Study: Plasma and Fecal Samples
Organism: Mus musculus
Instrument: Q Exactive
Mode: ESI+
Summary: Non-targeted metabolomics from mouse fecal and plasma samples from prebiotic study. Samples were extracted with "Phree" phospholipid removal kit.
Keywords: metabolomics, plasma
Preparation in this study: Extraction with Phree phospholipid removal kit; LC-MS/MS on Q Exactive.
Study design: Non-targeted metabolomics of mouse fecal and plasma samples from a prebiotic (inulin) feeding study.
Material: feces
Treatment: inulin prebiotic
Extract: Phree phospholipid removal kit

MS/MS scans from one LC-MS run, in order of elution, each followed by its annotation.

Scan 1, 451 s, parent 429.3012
411.2899|10000(C27H39O3+) 393.2798|3179(C27H37O2+) 97.1018|1917(C7H13+) 235.1481|1769(C18H19+) 251.1797|1499(C19H23+) 133.0652|1376(C9H9O+) 223.1488|1208(C17H19+) 195.1170|1031(C15H15+) 145.1012|875(C11H13+) 157.1013|847(C12H13+) 109.1017|837(C8H13+) 209.1333|809(C16H17+) 249.1646|733 107.0861|729(C8H11+) 95.0863|707(C7H11+) 119.0859|675(C9H11+) 81.0705|640(C6H9+) 211.1481|612(C16H19+) 143.1068|594(C8H15O2+) 121.1018|583(C9H13+) 269.1903|579(C19H25O+) 159.1174|560(C12H15+) 155.0853|526(C12H11+) 93.0706|523(C7H9+) 133.0763|484 285.1854|468(C19H25O2+) 378.2564|455 133.1017|449(C10H13+) 267.1745|446(C19H23O+) 250.1719|442 268.1826|439 169.1013|412(C13H13+) 171.1171|411(C13H15+) 375.2677|409(C27H35O+) 183.1172|394 197.1337|386
Annotation?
Composition C27H41O4+; not identified further. Likely class: Steroids and steroid derivatives. (p = 0.98)

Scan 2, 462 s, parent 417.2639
381.2430|10000(C25H33O3+) 349.2165|5806(C24H29O2+) 257.1539|5015(C17H21O2+) 118.0867|4355 417.2652|4260(precursor) 399.2537|3574(C25H35O4+) 353.2476|2925(C24H33O2+) 211.1483|2693(C16H19+) 321.2221|2593(C23H29O+) 303.2107|2417(C23H27+) 367.2275|2332(C24H31O3+) 159.1172|2156(C12H15+) 197.1328|2045(C15H17+) 145.1015|1696(C11H13+) 157.1014|1544(C12H13+) 297.1851|1521(C20H25O2+) 161.0964|1456(C11H13O+) 107.0862|1438(C8H11+) 331.2062|1346(C24H27O+) 187.1484|1309(C14H19+) 185.1328|1294(C14H17+) 81.0705|1272(C6H9+) 95.0862|1218(C7H11+) 147.1168|1188(C11H15+) 93.0704|1183(C7H9+) 121.1015|1170(C9H13+) 109.1019|1160(C8H13+) 363.2307|1146 335.2366|1085(C24H31O+) 177.1278|961(C12H17O+) 195.1168|958(C15H15+) 123.0809|931(C8H11O+) 227.1430|931(C16H19O+) 229.1588|919(C16H21O+) 259.1698|909(C17H23O2+) 183.1174|881(C14H15+)
Identity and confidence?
Composition C25H37O5+; not identified further. Likely class: Steroids and steroid derivatives. (p = 0.99)

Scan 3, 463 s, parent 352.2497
289.2166|10000(C19H29O2+) 271.2060|3054(C19H27O+) 299.2008|2028(C20H27O2+) 253.1955|2018(C19H25+) 317.2113|1118(C20H29O3+) 193.1230|953(C12H17O2+) 147.1171|889(C11H15+) 335.2223|819(C20H31O4+) 95.0862|710 133.1014|701(C10H13+) 121.1018|576(C9H13+) 229.1959|562(C17H25+) 109.1018|557(C8H13+) 93.0705|525 149.1327|517(C11H17+) 81.0706|482 213.1641|471 159.1170|457(C12H15+) 197.1322|426 236.1281|393 139.1123|373(C9H15O+) 275.2010|350 135.1172|335(C10H15+) 107.0861|309(C8H11+) 145.1013|301(C11H13+) 243.1382|297 243.2113|276(C18H27+) 225.1644|265(C17H21+) 287.2002|262 241.1949|246 171.1170|242(C13H15+) 105.0704|226(C8H9+) 211.1475|211 173.1328|208(C13H17+) 133.0322|204 131.0859|201(C10H11+)
What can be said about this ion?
Level 3: related to the [M+H]+ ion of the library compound, C=CC1(C)CC(O)C2(CCC3C(C)(C(=O)O)CCCC3(C)C2=O)C1, with +H3N (+17.0265 Da). Ion formula C20H34NO4+. The formula is firmer than the structure.
